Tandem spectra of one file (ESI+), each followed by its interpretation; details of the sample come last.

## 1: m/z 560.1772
mz:131.070; I:999; assignment:C6H11O3+,
mz:413.087; I:971; assignment:C21H17O9+,
mz:395.077; I:762; assignment:C21H15O8+,
mz:113.060; I:635; assignment:C6H9O2+,
mz:295.060; I:299; assignment:C17H11O5+,
mz:367.082; I:236; assignment:C20H15O7+,
mz:414.090; I:179,
mz:430.113; I:167; assignment:C21H20NO9+,
mz:384.108; I:127; assignment:C20H18NO7+,
mz:396.080; I:102,
mz:425.088; I:77; assignment:C22H17O9+,
mz:351.087; I:76; assignment:C20H15O6+,
mz:123.081; I:67; assignment:C8H11O+,
mz:363.050; I:66,
mz:125.096; I:66; assignment:C8H13O+,
mz:412.103; I:63; assignment:C21H18NO8+,
mz:273.077; I:50; assignment:C15H13O5+,
mz:296.063; I:46,
mz:369.096; I:40; assignment:C20H17O7+,
mz:431.117; I:40
Call: Likely formula C27H29NO12 ([M+H]+, ion C27H30NO12+). (p = 0.94). Observed at 5.3 min.

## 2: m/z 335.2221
mz:317.212; I:999; assignment:C20H29O3+ loss of H2O,
mz:335.222; I:840; assignment:C20H31O4+ precursor,
mz:139.039; I:811; assignment:C7H7O3+,
mz:165.091; I:801; assignment:C10H13O2+,
mz:109.101; I:551; assignment:C8H13+,
mz:223.133; I:462; assignment:C13H19O3+,
mz:195.102; I:401; assignment:C11H15O3+,
mz:223.097; I:386; assignment:C12H15O4+,
mz:123.081; I:361; assignment:C8H11O+,
mz:295.115; I:346,
mz:237.149; I:338; assignment:C14H21O3+ loss of C6H10O,
mz:209.081; I:330; assignment:C11H13O4+,
mz:209.117; I:329; assignment:C12H17O3+,
mz:165.055; I:315; assignment:C9H9O3+,
mz:115.076; I:314; assignment:C6H11O2+,
mz:261.149; I:283; assignment:C16H21O3+ loss of C4H10O,
mz:237.113; I:271; assignment:C13H17O4+ loss of C7H14,
mz:163.076; I:259; assignment:C10H11O2+,
mz:135.117; I:244; assignment:C10H15+,
mz:123.117; I:239; assignment:C9H15+,
mz:277.180; I:214; assignment:C17H25O3+ loss of C3H6O,
mz:113.060; I:208; assignment:C6H9O2+
Call: Ion formula C20H31O4+; adduct and structure open. (p = 0.99). Observed at 5.5 min.

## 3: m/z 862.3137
mz:413.087; I:999; assignment:C21H17O9+,
mz:173.081; I:790; assignment:C8H13O4+,
mz:395.077; I:594; assignment:C21H15O8+,
mz:430.114; I:365; assignment:C21H20NO9+,
mz:113.060; I:332; assignment:C6H9O2+,
mz:131.070; I:199; assignment:C6H11O3+,
mz:295.061; I:175; assignment:C17H11O5+,
mz:384.108; I:130; assignment:C20H18NO7+,
mz:414.090; I:116,
mz:367.082; I:108; assignment:C20H15O7+,
mz:396.080; I:74,
mz:412.103; I:72; assignment:C21H18NO8+,
mz:147.081; I:51; assignment:C10H11O+,
mz:174.085; I:49,
mz:351.087; I:44; assignment:C20H15O6+,
mz:431.119; I:41
Call: Ion formula C41H52NO19+; adduct and structure open. (p = 0.99). Observed at 5.1 min.

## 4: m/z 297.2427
mz:109.101; I:999; assignment:C8H13+,
mz:279.232; I:556; assignment:C18H31O2+ loss of H2O,
mz:123.117; I:504; assignment:C9H15+,
mz:137.133; I:317; assignment:C10H17+,
mz:223.170; I:218; assignment:C14H23O2+ loss of C4H10O,
mz:261.222; I:211; assignment:C18H29O+ loss of 2 H2O,
mz:147.117; I:203; assignment:C11H15+,
mz:121.101; I:187; assignment:C9H13+,
mz:135.117; I:186; assignment:C10H15+,
mz:187.148; I:183,
mz:243.211; I:179; assignment:C18H27+ loss of 3 H2O,
mz:149.133; I:178; assignment:C11H17+,
mz:209.154; I:178; assignment:C13H21O2+ loss of C5H12O,
mz:133.101; I:150; assignment:C10H13+,
mz:161.133; I:147; assignment:C12H17+,
mz:173.133; I:145,
mz:165.128; I:127; assignment:C11H17O+,
mz:107.086; I:123; assignment:C8H11+,
mz:151.112; I:111; assignment:C10H15O+,
mz:179.143; I:110; assignment:C12H19O+,
mz:123.081; I:106; assignment:C8H11O+,
mz:163.148; I:105; assignment:C12H19+
Call: Ion formula C18H33O3+; adduct and structure open. (p = 1.00). Observed at 5.3 min.

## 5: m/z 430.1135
mz:413.087; I:999; assignment:C21H17O9+ loss of NH3,
mz:395.077; I:273; assignment:C21H15O8+ loss of H2O + NH3,
mz:367.082; I:235; assignment:C20H15O7+ loss of CH5NO2,
mz:295.060; I:107; assignment:C17H11O5+,
mz:414.091; I:107,
mz:363.050; I:56; assignment:C20H11O7+ loss of CH9NO2,
mz:381.061; I:46; assignment:C20H13O8+ loss of CH7NO,
mz:285.076; I:44; assignment:C16H13O5+
Call: Ion formula C21H20NO9+; adduct and structure open. Likely class: Tetracyclines. (p = 0.99). Observed at 5.7 min.

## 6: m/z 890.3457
mz:201.112; I:999; assignment:C10H17O4+,
mz:413.087; I:833; assignment:C21H17O9+,
mz:395.077; I:504; assignment:C21H15O8+,
mz:430.114; I:320; assignment:C21H20NO9+,
mz:113.060; I:285; assignment:C6H9O2+,
mz:131.070; I:166; assignment:C6H11O3+,
mz:295.061; I:159; assignment:C17H11O5+,
mz:384.108; I:107; assignment:C20H18NO7+,
mz:367.082; I:103; assignment:C20H15O7+,
mz:414.091; I:97,
mz:412.103; I:69; assignment:C21H18NO8+,
mz:202.116; I:54,
mz:396.081; I:49,
mz:351.087; I:47; assignment:C20H15O6+,
mz:431.119; I:41
Call: Ion formula C43H56NO19+; adduct and structure open. (p = 0.97). Observed at 5.7 min.

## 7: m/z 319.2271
mz:319.227; I:999; assignment:C20H31O3+ precursor,
mz:237.149; I:531; assignment:C14H21O3+ loss of C6H10,
mz:223.133; I:477; assignment:C13H19O3+ loss of C7H12,
mz:263.165; I:450; assignment:C16H23O3+ loss of C4H8,
mz:209.118; I:377; assignment:C12H17O3+,
mz:139.039; I:281; assignment:C7H7O3+,
mz:251.165; I:263; assignment:C15H23O3+ loss of C5H8,
mz:249.149; I:228; assignment:C15H21O3+ loss of C5H10,
mz:195.102; I:199; assignment:C11H15O3+,
mz:127.039; I:138; assignment:C6H7O3+,
mz:181.086; I:133; assignment:C10H13O3+,
mz:109.101; I:130; assignment:C8H13+,
mz:121.101; I:122; assignment:C9H13+,
mz:161.133; I:122; assignment:C12H17+,
mz:217.195; I:118; assignment:C16H25+,
mz:123.081; I:112; assignment:C8H11O+,
mz:235.133; I:107; assignment:C14H19O3+ loss of C6H12,
mz:277.180; I:99; assignment:C17H25O3+ loss of C3H6,
mz:123.117; I:95; assignment:C9H15+,
mz:135.117; I:89; assignment:C10H15+,
mz:159.117; I:73; assignment:C12H15+,
mz:147.117; I:70; assignment:C11H15+
Call: Ion formula C20H31O3+; adduct and structure open. (p = 1.00). Observed at 5.2 min.

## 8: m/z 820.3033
mz:413.087; I:999; assignment:C21H17O9+,
mz:131.071; I:946; assignment:C6H11O3+,
mz:113.060; I:911; assignment:C6H9O2+,
mz:395.077; I:881; assignment:C21H15O8+,
mz:430.114; I:539; assignment:C21H20NO9+,
mz:295.061; I:313; assignment:C17H11O5+,
mz:384.108; I:221; assignment:C20H18NO7+,
mz:157.086; I:176; assignment:C8H13O3+,
mz:367.081; I:167; assignment:C20H15O7+,
mz:414.091; I:137,
mz:383.113; I:113; assignment:C21H19O7+,
mz:412.103; I:107; assignment:C21H18NO8+,
mz:351.087; I:91; assignment:C20H15O6+,
mz:525.139; I:90; assignment:C27H25O11+,
mz:225.112; I:89; assignment:C12H17O4+,
mz:425.087; I:80; assignment:C22H17O9+,
mz:396.080; I:79,
mz:431.118; I:59,
mz:296.063; I:56,
mz:273.076; I:52; assignment:C15H13O5+,
mz:129.055; I:48; assignment:C6H9O3+,
mz:429.119; I:48; assignment:C22H21O9+
Call: Likely formula C39H49NO18 ([M+H]+, ion C39H50NO18+). (p = 0.98). Observed at 5.2 min.

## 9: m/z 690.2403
mz:395.077; I:999; assignment:C21H15O8+,
mz:413.088; I:992; assignment:C21H17O9+,
mz:131.071; I:740; assignment:C6H11O3+,
mz:113.060; I:677; assignment:C6H9O2+,
mz:295.061; I:316; assignment:C17H11O5+,
mz:430.114; I:310; assignment:C21H20NO9+,
mz:367.082; I:293; assignment:C20H15O7+,
mz:384.108; I:204; assignment:C20H18NO7+,
mz:414.091; I:134,
mz:396.080; I:120,
mz:157.086; I:117; assignment:C8H13O3+,
mz:425.087; I:96; assignment:C22H17O9+,
mz:351.087; I:83; assignment:C20H15O6+,
mz:412.103; I:62; assignment:C21H18NO8+,
mz:525.142; I:48,
mz:469.114; I:48; assignment:C24H21O10+,
mz:363.051; I:43; assignment:C20H11O7+,
mz:123.080; I:40; assignment:C8H11O+,
mz:225.113; I:40; assignment:C12H17O4+
Call: Likely formula C33H39NO15 ([M+H]+, ion C33H40NO15+). (p = 0.99). Observed at 5.3 min.

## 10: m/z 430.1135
mz:413.087; I:999; assignment:C21H17O9+ loss of NH3,
mz:395.077; I:277; assignment:C21H15O8+ loss of H2O + NH3,
mz:367.082; I:238; assignment:C20H15O7+ loss of CH5NO2,
mz:414.091; I:123,
mz:295.061; I:106; assignment:C17H11O5+,
mz:285.076; I:54; assignment:C16H13O5+,
mz:363.051; I:51; assignment:C20H11O7+ loss of CH9NO2,
mz:381.061; I:44; assignment:C20H13O8+ loss of CH7NO
Call: Ion formula C21H20NO9+; adduct and structure open. (p = 0.99). Observed at 5.8 min.

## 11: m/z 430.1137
mz:413.087; I:999; assignment:C21H17O9+ loss of NH3,
mz:395.077; I:342; assignment:C21H15O8+ loss of H2O + NH3,
mz:367.082; I:298; assignment:C20H15O7+ loss of CH5NO2,
mz:295.061; I:164; assignment:C17H11O5+,
mz:414.091; I:138,
mz:363.050; I:74; assignment:C20H11O7+ loss of CH9NO2,
mz:285.076; I:57; assignment:C16H13O5+,
mz:381.061; I:54; assignment:C20H13O8+ loss of CH7NO,
mz:339.087; I:53; assignment:C19H15O6+ loss of C2H5NO3,
mz:285.040; I:44; assignment:C15H9O6+
Call: Ion formula C21H20NO9+; adduct and structure open. (p = 0.99). Observed at 5.6 min.

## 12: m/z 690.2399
mz:113.060; I:999; assignment:C6H9O2+,
mz:395.077; I:910; assignment:C21H15O8+,
mz:413.087; I:886; assignment:C21H17O9+,
mz:131.070; I:740; assignment:C6H11O3+,
mz:430.114; I:335; assignment:C21H20NO9+,
mz:295.061; I:311; assignment:C17H11O5+,
mz:367.082; I:270; assignment:C20H15O7+,
mz:157.086; I:228; assignment:C8H13O3+,
mz:384.108; I:166; assignment:C20H18NO7+,
mz:225.112; I:105; assignment:C12H17O4+,
mz:396.080; I:97,
mz:109.065; I:88; assignment:C7H9O+,
mz:414.089; I:86,
mz:147.081; I:73; assignment:C10H11O+,
mz:412.102; I:72; assignment:C21H18NO8+,
mz:425.087; I:68; assignment:C22H17O9+,
mz:111.044; I:59; assignment:C6H7O2+,
mz:123.081; I:57; assignment:C8H11O+,
mz:107.049; I:56; assignment:C7H7O+,
mz:363.051; I:56; assignment:C20H11O7+,
mz:165.091; I:56; assignment:C10H13O2+,
mz:351.087; I:56; assignment:C20H15O6+
Call: Likely formula C33H39NO15 ([M+H]+, ion C33H40NO15+). (p = 0.99). Observed at 5.8 min.

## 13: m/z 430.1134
mz:413.087; I:999; assignment:C21H17O9+ loss of NH3,
mz:395.077; I:352; assignment:C21H15O8+ loss of H2O + NH3,
mz:367.082; I:280; assignment:C20H15O7+ loss of CH5NO2,
mz:295.061; I:151; assignment:C17H11O5+,
mz:414.091; I:115,
mz:363.051; I:59; assignment:C20H11O7+ loss of CH9NO2,
mz:285.076; I:59; assignment:C16H13O5+,
mz:381.061; I:52; assignment:C20H13O8+ loss of CH7NO
Call: Ion formula C21H20NO9+; adduct and structure open. Likely class: Tetracyclines. (p = 0.99). Observed at 5.3 min.

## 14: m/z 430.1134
mz:413.087; I:999; assignment:C21H17O9+ loss of NH3,
mz:395.077; I:294; assignment:C21H15O8+ loss of H2O + NH3,
mz:367.082; I:260; assignment:C20H15O7+ loss of CH5NO2,
mz:377.269; I:243,
mz:295.227; I:197,
mz:295.060; I:145; assignment:C17H11O5+,
mz:395.280; I:123,
mz:273.076; I:107; assignment:C15H13O5+,
mz:414.091; I:95,
mz:277.216; I:67,
mz:339.087; I:64; assignment:C19H15O6+ loss of C2H5NO3,
mz:359.258; I:62,
mz:125.096; I:49; assignment:C8H13O+,
mz:209.154; I:48,
mz:381.061; I:46; assignment:C20H13O8+ loss of CH7NO,
mz:285.076; I:44; assignment:C16H13O5+
Call: Ion formula C21H20NO9+; adduct and structure open. Likely class: Tetracyclines. (p = 0.99). Observed at 5.3 min.

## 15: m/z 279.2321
mz:109.101; I:999; assignment:C8H13+,
mz:279.232; I:637; assignment:C18H31O2+ precursor,
mz:123.117; I:499; assignment:C9H15+,
mz:223.170; I:271; assignment:C14H23O2+ loss of C4H8,
mz:209.154; I:186; assignment:C13H21O2+ loss of C5H10,
mz:137.133; I:181; assignment:C10H17+,
mz:261.222; I:148; assignment:C18H29O+ loss of H2O,
mz:173.133; I:121,
mz:107.086; I:120; assignment:C8H11+,
mz:195.138; I:115; assignment:C12H19O2+ loss of C6H12,
mz:121.101; I:112; assignment:C9H13+,
mz:149.133; I:112; assignment:C11H17+,
mz:187.148; I:111,
mz:135.117; I:110; assignment:C10H15+,
mz:147.117; I:104; assignment:C11H15+,
mz:243.211; I:96; assignment:C18H27+ loss of 2 H2O,
mz:163.148; I:95; assignment:C12H19+,
mz:123.081; I:88; assignment:C8H11O+,
mz:133.101; I:87; assignment:C10H13+,
mz:115.075; I:85; assignment:C6H11O2+,
mz:151.148; I:81; assignment:C11H19+,
mz:163.112; I:81; assignment:C11H15O+
Call: Ion formula C18H31O2+; adduct and structure open. (p = 1.00). Observed at 5.4 min.

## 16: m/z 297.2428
mz:279.232; I:999; assignment:C18H31O2+ loss of H2O,
mz:109.101; I:973; assignment:C8H13+,
mz:123.117; I:435; assignment:C9H15+,
mz:149.133; I:340; assignment:C11H17+,
mz:133.101; I:293; assignment:C10H13+,
mz:223.170; I:285; assignment:C14H23O2+ loss of C4H10O,
mz:261.222; I:265; assignment:C18H29O+ loss of 2 H2O,
mz:187.148; I:236,
mz:243.211; I:201; assignment:C18H27+ loss of 3 H2O,
mz:121.101; I:196; assignment:C9H13+,
mz:147.117; I:190; assignment:C11H15+,
mz:161.133; I:189; assignment:C12H17+,
mz:137.133; I:175; assignment:C10H17+,
mz:151.112; I:152; assignment:C10H15O+,
mz:209.154; I:130; assignment:C13H21O2+ loss of C5H12O,
mz:173.133; I:129,
mz:107.086; I:124; assignment:C8H11+,
mz:165.128; I:123; assignment:C11H17O+,
mz:135.117; I:119; assignment:C10H15+,
mz:179.143; I:113; assignment:C12H19O+,
mz:167.143; I:111; assignment:C11H19O+,
mz:163.148; I:98; assignment:C12H19+
Call: Ion formula C18H33O3+; adduct and structure open. (p = 1.00). Observed at 5.2 min.

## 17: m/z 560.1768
mz:413.087; I:999; assignment:C21H17O9+,
mz:131.070; I:634; assignment:C6H11O3+,
mz:395.077; I:472; assignment:C21H15O8+,
mz:113.060; I:337; assignment:C6H9O2+,
mz:295.061; I:193; assignment:C17H11O5+,
mz:414.091; I:167,
mz:367.082; I:135; assignment:C20H15O7+,
mz:430.114; I:132; assignment:C21H20NO9+,
mz:425.087; I:91; assignment:C22H17O9+,
mz:396.081; I:79,
mz:384.107; I:70; assignment:C20H18NO7+,
mz:351.087; I:49; assignment:C20H15O6+,
mz:525.140; I:40; assignment:C27H25O11+ loss of H2O + NH3
Call: Likely formula C27H29NO12 ([M+H]+, ion C27H30NO12+). (p = 0.94). Observed at 5.7 min.

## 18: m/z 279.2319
mz:109.101; I:999; assignment:C8H13+,
mz:279.232; I:526; assignment:C18H31O2+ precursor,
mz:123.117; I:480; assignment:C9H15+,
mz:223.170; I:176; assignment:C14H23O2+ loss of C4H8,
mz:137.133; I:170; assignment:C10H17+,
mz:243.211; I:169; assignment:C18H27+ loss of 2 H2O,
mz:209.154; I:164; assignment:C13H21O2+ loss of C5H10,
mz:261.222; I:150; assignment:C18H29O+ loss of H2O,
mz:147.117; I:144; assignment:C11H15+,
mz:121.101; I:138; assignment:C9H13+,
mz:173.133; I:128,
mz:135.117; I:122; assignment:C10H15+,
mz:187.148; I:118,
mz:133.101; I:98; assignment:C10H13+,
mz:195.138; I:97; assignment:C12H19O2+ loss of C6H12,
mz:161.133; I:96; assignment:C12H17+,
mz:107.086; I:92; assignment:C8H11+,
mz:151.112; I:92; assignment:C10H15O+,
mz:165.128; I:90; assignment:C11H17O+,
mz:123.081; I:69; assignment:C8H11O+,
mz:119.086; I:64; assignment:C9H11+,
mz:149.133; I:61; assignment:C11H17+
Call: Ion formula C18H31O2+; adduct and structure open. (p = 1.00). Observed at 5.1 min.

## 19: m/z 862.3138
mz:413.087; I:999; assignment:C21H17O9+,
mz:395.077; I:832; assignment:C21H15O8+,
mz:131.070; I:742; assignment:C6H11O3+,
mz:430.114; I:530; assignment:C21H20NO9+,
mz:113.060; I:493; assignment:C6H9O2+,
mz:295.061; I:277; assignment:C17H11O5+,
mz:173.081; I:241; assignment:C8H13O4+,
mz:384.109; I:198; assignment:C20H18NO7+,
mz:367.082; I:159; assignment:C20H15O7+,
mz:412.104; I:133; assignment:C21H18NO8+,
mz:414.091; I:92,
mz:396.080; I:88,
mz:155.070; I:86; assignment:C8H11O3+,
mz:351.088; I:72; assignment:C20H15O6+,
mz:431.119; I:60,
mz:157.086; I:45; assignment:C8H13O3+
Call: Ion formula C41H52NO19+; adduct and structure open. (p = 0.99). Observed at 5.2 min.

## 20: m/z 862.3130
mz:413.087; I:999; assignment:C21H17O9+,
mz:173.081; I:923; assignment:C8H13O4+,
mz:395.077; I:815; assignment:C21H15O8+,
mz:113.060; I:479; assignment:C6H9O2+,
mz:430.114; I:439; assignment:C21H20NO9+,
mz:131.070; I:420; assignment:C6H11O3+,
mz:295.061; I:252; assignment:C17H11O5+,
mz:384.108; I:168; assignment:C20H18NO7+,
mz:367.082; I:155; assignment:C20H15O7+,
mz:412.103; I:109; assignment:C21H18NO8+,
mz:414.091; I:101,
mz:155.071; I:75; assignment:C8H11O3+,
mz:396.080; I:71,
mz:147.081; I:66; assignment:C10H11O+,
mz:351.087; I:58; assignment:C20H15O6+,
mz:431.119; I:43,
mz:267.123; I:41; assignment:C14H19O5+
Call: Ion formula C41H52NO19+; adduct and structure open. (p = 0.99). Observed at 5.8 min.

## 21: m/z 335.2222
mz:139.039; I:999; assignment:C7H7O3+,
mz:223.097; I:863; assignment:C12H15O4+,
mz:195.102; I:762; assignment:C11H15O3+,
mz:317.212; I:739; assignment:C20H29O3+ loss of H2O,
mz:335.222; I:475; assignment:C20H31O4+ precursor,
mz:209.118; I:455; assignment:C12H17O3+,
mz:109.101; I:454; assignment:C8H13+,
mz:277.180; I:402; assignment:C17H25O3+ loss of C3H6O,
mz:223.133; I:339; assignment:C13H19O3+,
mz:237.149; I:319; assignment:C14H21O3+ loss of C6H10O,
mz:261.149; I:308; assignment:C16H21O3+ loss of C4H10O,
mz:123.117; I:222; assignment:C9H15+,
mz:251.128; I:193; assignment:C14H19O4+ loss of C6H12,
mz:237.113; I:164; assignment:C13H17O4+ loss of C7H14,
mz:243.138; I:146,
mz:251.164; I:129; assignment:C15H23O3+ loss of C5H8O,
mz:235.133; I:129; assignment:C14H19O3+,
mz:171.102; I:119; assignment:C9H15O3+,
mz:263.165; I:119; assignment:C16H23O3+ loss of C4H8O,
mz:215.180; I:115; assignment:C16H23+,
mz:135.117; I:111; assignment:C10H15+,
mz:121.101; I:110; assignment:C9H13+
Call: Ion formula C20H31O4+; adduct and structure open. (p = 0.98). Observed at 5.4 min.

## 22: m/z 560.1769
mz:413.087; I:999; assignment:C21H17O9+,
mz:131.070; I:798; assignment:C6H11O3+,
mz:395.077; I:616; assignment:C21H15O8+,
mz:113.060; I:475; assignment:C6H9O2+,
mz:295.061; I:212; assignment:C17H11O5+,
mz:367.082; I:199; assignment:C20H15O7+,
mz:430.114; I:165; assignment:C21H20NO9+,
mz:414.091; I:151,
mz:384.108; I:101; assignment:C20H18NO7+,
mz:396.080; I:89,
mz:425.087; I:82; assignment:C22H17O9+,
mz:351.087; I:53; assignment:C20H15O6+,
mz:412.103; I:49; assignment:C21H18NO8+,
mz:363.050; I:40
Call: Likely formula C27H29NO12 ([M+H]+, ion C27H30NO12+). (p = 0.94). Observed at 5.2 min.

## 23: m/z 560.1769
mz:413.088; I:999; assignment:C21H17O9+,
mz:131.070; I:847; assignment:C6H11O3+,
mz:395.077; I:727; assignment:C21H15O8+,
mz:113.060; I:584; assignment:C6H9O2+,
mz:295.061; I:229; assignment:C17H11O5+,
mz:367.082; I:227; assignment:C20H15O7+,
mz:430.114; I:165; assignment:C21H20NO9+,
mz:414.090; I:139,
mz:384.109; I:112; assignment:C20H18NO7+,
mz:396.080; I:85,
mz:425.087; I:62; assignment:C22H17O9+,
mz:123.081; I:55; assignment:C8H11O+,
mz:132.074; I:51,
mz:412.104; I:49; assignment:C21H18NO8+,
mz:123.042; I:45,
mz:413.060; I:42,
mz:368.085; I:42
Call: Likely formula C27H29NO12 ([M+H]+, ion C27H30NO12+). (p = 0.94). Observed at 5.5 min.

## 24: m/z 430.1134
mz:413.087; I:999; assignment:C21H17O9+ loss of NH3,
mz:395.077; I:323; assignment:C21H15O8+ loss of H2O + NH3,
mz:367.082; I:279; assignment:C20H15O7+ loss of CH5NO2,
mz:295.060; I:164; assignment:C17H11O5+,
mz:414.090; I:104,
mz:363.051; I:67; assignment:C20H11O7+ loss of CH9NO2,
mz:285.077; I:55; assignment:C16H13O5+,
mz:339.087; I:55; assignment:C19H15O6+ loss of C2H5NO3,
mz:351.087; I:43; assignment:C20H15O6+ loss of CH5NO3,
mz:123.081; I:41; assignment:C8H11O+
Call: Ion formula C21H20NO9+; adduct and structure open. (p = 0.99). Observed at 5.4 min.

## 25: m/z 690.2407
mz:113.060; I:999; assignment:C6H9O2+,
mz:131.070; I:784; assignment:C6H11O3+,
mz:395.077; I:507; assignment:C21H15O8+,
mz:413.087; I:492; assignment:C21H17O9+,
mz:430.115; I:196; assignment:C21H20NO9+,
mz:295.060; I:184; assignment:C17H11O5+,
mz:367.082; I:134; assignment:C20H15O7+,
mz:384.108; I:104; assignment:C20H18NO7+,
mz:414.092; I:88,
mz:396.080; I:79,
mz:383.113; I:52; assignment:C21H19O7+,
mz:412.103; I:48; assignment:C21H18NO8+,
mz:114.063; I:48,
mz:351.086; I:44; assignment:C20H15O6+
Call: Likely formula C33H39NO15 ([M+H]+, ion C33H40NO15+). (p = 0.98). Observed at 5.1 min.

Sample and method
Source: Streptomyces sp.
Acquired on: Q Exactive
Sample metadata: medium: ISP-2 agar; time: 14 days; material: culture extract; extract: methanol; method: C18 reversed phase, positive mode DDA, Q Exactive
Dataset: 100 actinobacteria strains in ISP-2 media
Tags: Streptomyces, Natural Products, Actinobacteria
Accession: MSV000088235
